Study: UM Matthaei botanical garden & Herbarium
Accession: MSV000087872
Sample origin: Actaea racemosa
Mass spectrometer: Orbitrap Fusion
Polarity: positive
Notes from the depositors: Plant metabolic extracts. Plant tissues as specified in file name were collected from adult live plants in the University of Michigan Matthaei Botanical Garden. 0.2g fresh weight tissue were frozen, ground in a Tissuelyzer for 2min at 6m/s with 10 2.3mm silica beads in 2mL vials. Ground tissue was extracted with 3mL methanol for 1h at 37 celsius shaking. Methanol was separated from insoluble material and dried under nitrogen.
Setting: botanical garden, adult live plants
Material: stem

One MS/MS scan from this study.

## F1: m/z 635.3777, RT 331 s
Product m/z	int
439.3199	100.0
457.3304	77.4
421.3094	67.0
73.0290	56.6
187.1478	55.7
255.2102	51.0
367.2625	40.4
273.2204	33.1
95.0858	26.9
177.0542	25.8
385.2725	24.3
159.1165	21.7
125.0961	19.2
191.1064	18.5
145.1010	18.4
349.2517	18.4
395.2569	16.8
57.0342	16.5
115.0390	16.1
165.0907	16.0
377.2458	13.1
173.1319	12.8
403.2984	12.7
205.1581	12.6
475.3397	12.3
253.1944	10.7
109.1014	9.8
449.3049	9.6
Fragments: 457.3304 C29H45O4+, 439.3199 C29H43O3+. Ion formula C35H55O10+; adduct and structure open. Confidence 0.97.
